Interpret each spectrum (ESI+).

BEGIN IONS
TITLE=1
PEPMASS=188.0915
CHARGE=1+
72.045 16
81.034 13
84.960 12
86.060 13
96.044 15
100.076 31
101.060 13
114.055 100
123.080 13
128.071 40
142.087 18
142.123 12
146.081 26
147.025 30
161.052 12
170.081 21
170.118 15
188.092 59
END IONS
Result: Ion C8H14NO4+, likely [M+H]+ of C8H13NO4; structure open. RT 4.8 min.
Peaks:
  188.092: precursor
  170.081: C8H12NO3+ loss of H2O
  146.081: C6H12NO3+ loss of C2H2O
  142.087: C7H12NO2+ loss of CH2O2
  128.071: C6H10NO2+ loss of C2H4O2
  114.055: C5H8NO2+ loss of C3H6O2
  101.060: C5H9O2+ loss of C3H5NO2
  100.076: C5H10NO+ loss of C3H4O3
  96.044: C5H6NO+ loss of C3H8O3
  86.060: C4H8NO+ loss of C4H6O3
  81.034: C5H5O+ loss of C3H9NO3
  72.045: C3H6NO+ loss of C5H8O3

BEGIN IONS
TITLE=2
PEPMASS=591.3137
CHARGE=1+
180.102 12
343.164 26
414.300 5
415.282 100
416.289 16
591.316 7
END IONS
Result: Ion C30H48NaO10+, likely [M+Na]+ of C30H48O10; structure open. RT 5.0 min.
Possible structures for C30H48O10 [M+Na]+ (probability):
  chenodeoxycholoyl-24-O-(beta-glucuronate), CC(CCC(=O)OC1OC(C(=O)O)C(O)C(O)C1O)C1CCC2C3C(O)CC4CC(O)CCC4(C)C3CCC12C (13%)
  deoxycholoyl-24-O-(beta-glucuronate), CC(CCC(=O)OC1OC(C(=O)O)C(O)C(O)C1O)C1CCC2C3CCC4CC(O)CCC4(C)C3CC(O)C12C (13%)
  hyodeoxycholate 6-O-(beta-glucuronate), CC(CCC(=O)O)C1CCC2C3CC(OC4OC(C(=O)O)C(O)C(O)C4O)C4CC(O)CCC4(C)C3CCC12C (4%)
  deoxycholic acid 3-glucuronide, CC(CCC(=O)O)C1CCC2C3CCC4CC(OC5OC(C(=O)O)C(O)C(O)C5O)CCC4(C)C3CC(O)C12C (3%)
  something else (67%)
Peaks:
  591.316: precursor
  416.289: C24H41NaO4+•
  415.282: C24H40NaO4+ loss of C6H8O6

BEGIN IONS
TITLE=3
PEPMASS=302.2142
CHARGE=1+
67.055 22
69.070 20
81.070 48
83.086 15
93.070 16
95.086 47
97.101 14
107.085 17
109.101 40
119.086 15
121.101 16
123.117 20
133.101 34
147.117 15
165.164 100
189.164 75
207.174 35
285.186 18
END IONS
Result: Ion formula probably C16H32NO2S+. RT 5.1 min.
Peaks:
  207.174: C14H23O+ loss of C2H9NOS
  189.164: C14H21+ loss of C2H11NO2S
  165.164: C12H21+ loss of C4H11NO2S
  147.117: C11H15+ loss of C5H17NO2S
  133.101: C10H13+ loss of C6H19NO2S
  123.117: C9H15+ loss of C7H17NO2S
  121.101: C9H13+ loss of C7H19NO2S
  119.086: C9H11+ loss of C7H21NO2S
  109.101: C8H13+ loss of C8H19NO2S
  107.085: C8H11+ loss of C8H21NO2S
  97.101: C7H13+
  95.086: C7H11+
  93.070: C7H9+
  83.086: C6H11+
  81.070: C6H9+
  69.070: C5H9+
  67.055: C5H7+

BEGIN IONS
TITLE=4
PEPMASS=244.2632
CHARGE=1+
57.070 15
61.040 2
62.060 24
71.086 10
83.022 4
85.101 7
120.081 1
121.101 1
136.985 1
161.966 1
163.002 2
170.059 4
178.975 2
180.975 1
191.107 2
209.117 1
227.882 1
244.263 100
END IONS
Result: Ion C15H34NO+, likely [M+H]+ of C15H33NO; structure open. RT 5.2 min.
Possible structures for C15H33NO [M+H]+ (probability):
  2-(tridecan-2-ylamino)ethanol, CCCCCCCCCCCC(C)NCCO (15%)
  something else (85%)
Peaks:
  244.263: precursor
  85.101: C6H13+ loss of C9H21NO
  71.086: C5H11+ loss of C10H23NO
  62.060: C2H8NO+ loss of C13H26
  57.070: C4H9+ loss of C11H25NO

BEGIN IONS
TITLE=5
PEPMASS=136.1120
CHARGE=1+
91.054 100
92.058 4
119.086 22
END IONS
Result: Composition C9H14N+; not identified further. RT 5.2 min.
Peaks:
  119.086: C9H11+ loss of NH3
  91.054: C7H7+ loss of C2H7N

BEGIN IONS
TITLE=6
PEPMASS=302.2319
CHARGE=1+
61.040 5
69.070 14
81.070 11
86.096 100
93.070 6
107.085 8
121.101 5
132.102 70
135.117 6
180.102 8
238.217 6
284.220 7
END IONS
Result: Ion C16H32NO4+, likely [M+H]+ of C16H31NO4; structure open. Likely class: Carboxylic acids and derivatives. RT 5.2 min.
Peaks:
  238.217: C15H28NO+ loss of CH2O2 + H2O
  135.117: C10H15+ loss of C6H17NO4
  132.102: C6H14NO2+ loss of C10H18O2
  121.101: C9H13+ loss of C7H19NO4
  107.085: C8H11+ loss of C8H21NO4
  93.070: C7H9+
  86.096: C5H12N+
  81.070: C6H9+
  69.070: C5H9+

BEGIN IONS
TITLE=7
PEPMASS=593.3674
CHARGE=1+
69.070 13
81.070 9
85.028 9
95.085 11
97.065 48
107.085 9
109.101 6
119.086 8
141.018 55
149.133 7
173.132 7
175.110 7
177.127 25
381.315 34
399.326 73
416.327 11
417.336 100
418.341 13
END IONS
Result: Ion C33H53O9+, likely [M+H]+ of C33H52O9; structure open. RT 5.4 min.
Peaks:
  417.336: C27H45O3+ loss of C6H8O6
  416.327: C27H44O3+•
  399.326: C27H43O2+ loss of C6H10O7
  381.315: C27H41O+
  177.127: C12H17O+
  173.132: C13H17+
  149.133: C11H17+
  141.018: C6H5O4+
  119.086: C9H11+
  109.101: C8H13+
  107.085: C8H11+
  97.065: C6H9O+
  95.085: C7H11+
  85.028: C4H5O2+
  81.070: C6H9+
  69.070: C5H9+

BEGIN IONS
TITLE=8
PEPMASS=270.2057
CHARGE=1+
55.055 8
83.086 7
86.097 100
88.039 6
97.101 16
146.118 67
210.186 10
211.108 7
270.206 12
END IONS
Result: Ion formula probably C15H28NO3+. RT 5.6 min.
Peaks:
  270.206: precursor
  210.186: C13H24NO+ loss of C2H4O2
  146.118: C7H16NO2+ loss of C8H12O
  97.101: C7H13+ loss of C8H15NO3
  88.039: C3H6NO2+ loss of C12H22O
  86.097: C5H12N+ loss of C10H16O3
  83.086: C6H11+ loss of C9H17NO3
  55.055: C4H7+

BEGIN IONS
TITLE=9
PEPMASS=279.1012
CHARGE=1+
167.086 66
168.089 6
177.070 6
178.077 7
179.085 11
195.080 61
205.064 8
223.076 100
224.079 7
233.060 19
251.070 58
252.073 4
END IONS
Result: Composition C18H15O3+; not identified further. RT 6.2 min.
Peaks:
  251.070: C16H11O3+ loss of C2H4
  233.060: C16H9O2+ loss of C2H6O
  223.076: C15H11O2+ loss of C3H4O
  195.080: C14H11O+ loss of C4H4O2
  179.085: C14H11+ loss of C4H4O3
  177.070: C14H9+ loss of C4H6O3
  167.086: C13H11+ loss of C5H4O3

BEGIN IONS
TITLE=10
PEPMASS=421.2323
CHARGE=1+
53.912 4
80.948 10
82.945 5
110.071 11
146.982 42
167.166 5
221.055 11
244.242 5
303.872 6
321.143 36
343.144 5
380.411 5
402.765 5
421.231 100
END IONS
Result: [M+Na]+ of C18H39O7P: Tri(butoxyethyl)phosphate, CCCCOCCOP(=O)(OCCOCCCC)OCCOCCCC, or an isomer much like it. RT 6.4 min.
Possible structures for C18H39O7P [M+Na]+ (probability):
  Tri(butoxyethyl)phosphate, CCCCOCCOP(=O)(OCCOCCCC)OCCOCCCC (52%)
  something else (48%)
Peaks:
  421.231: precursor
  321.143: C12H27NaO6P+ loss of C6H12O
  221.055: C6H15NaO5P+
  146.982: C2H5NaO4P+

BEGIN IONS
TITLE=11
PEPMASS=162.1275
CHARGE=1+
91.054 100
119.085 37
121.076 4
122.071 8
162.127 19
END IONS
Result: Composition C11H16N+; not identified further. Likely class: Benzene and substituted derivatives. RT 9.5 min.
Peaks:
  162.127: precursor
  119.085: C9H11+ loss of C2H5N
  91.054: C7H7+ loss of C4H9N

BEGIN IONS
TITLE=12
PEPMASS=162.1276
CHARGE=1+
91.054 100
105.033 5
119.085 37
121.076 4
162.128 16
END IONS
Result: Composition C11H16N+; not identified further. RT 10.0 min.
Peaks:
  162.128: precursor
  119.085: C9H11+ loss of C2H5N
  91.054: C7H7+ loss of C4H9N

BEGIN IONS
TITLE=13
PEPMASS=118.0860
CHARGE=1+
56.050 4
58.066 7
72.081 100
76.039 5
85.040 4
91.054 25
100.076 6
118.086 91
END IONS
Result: Composition C5H12NO2+; not identified further. RT 10.3 min.
Peaks:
  118.086: precursor
  100.076: C5H10NO+ loss of H2O
  76.039: C2H6NO2+ loss of C3H6
  72.081: C4H10N+ loss of CH2O2
  58.066: C3H8N+ loss of C2H4O2
  56.050: C3H6N+ loss of C2H6O2

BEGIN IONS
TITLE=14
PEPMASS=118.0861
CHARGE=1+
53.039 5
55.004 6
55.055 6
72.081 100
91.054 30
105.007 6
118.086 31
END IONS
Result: Composition C5H12NO2+; not identified further. RT 11.3 min.
Peaks:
  118.086: precursor
  72.081: C4H10N+ loss of CH2O2
  55.055: C4H7+ loss of CH5NO2
  53.039: C4H5+ loss of CH7NO2

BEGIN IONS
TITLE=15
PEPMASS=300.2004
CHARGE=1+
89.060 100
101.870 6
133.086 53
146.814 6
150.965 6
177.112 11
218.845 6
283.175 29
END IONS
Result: [M+NH4]+ of C12H26O7: Hexaethylene glycol, OCCOCCOCCOCCOCCOCCO, or an isomer much like it. Likely class: Organooxygen compounds. RT 11.7 min.
Possible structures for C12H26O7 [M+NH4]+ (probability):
  Hexaethylene glycol, OCCOCCOCCOCCOCCOCCO (46%)
  something else (54%)
Peaks:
  283.175: C12H27O7+ loss of NH3
  133.086: C6H13O3+ loss of C6H17NO4
  89.060: C4H9O2+

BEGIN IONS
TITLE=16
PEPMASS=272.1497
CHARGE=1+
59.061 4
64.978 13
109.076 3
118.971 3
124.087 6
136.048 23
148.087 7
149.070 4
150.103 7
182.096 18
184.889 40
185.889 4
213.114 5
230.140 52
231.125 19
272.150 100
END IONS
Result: Composition C14H18N5O+; not identified further. This ion alone may not settle the call. RT 11.8 min.
Peaks:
  272.150: precursor
  231.125: C12H15N4O+ loss of C2H3N
  230.140: C12H16N5+ loss of C2H2O
  213.114: C12H13N4+ loss of C2H5NO
  150.103: C8H12N3+ loss of C6H6N2O
  149.070: C8H9N2O+ loss of C6H9N3
  148.087: C8H10N3+ loss of C6H8N2O
  124.087: C6H10N3+ loss of C8H8N2O
  109.076: C6H9N2+ loss of C8H9N3O
  59.061: C2H7N2+

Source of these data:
Organism: Homo sapiens
Mass spectrometer: Q Exactive
Sample: method: C18 RP-UHPLC, positive mode, Q Exactive; clinical group: no diabetes, overweight; material: urine
Study: IIN - Seed Urine Data
Tags: Urine, Diabetes, Human
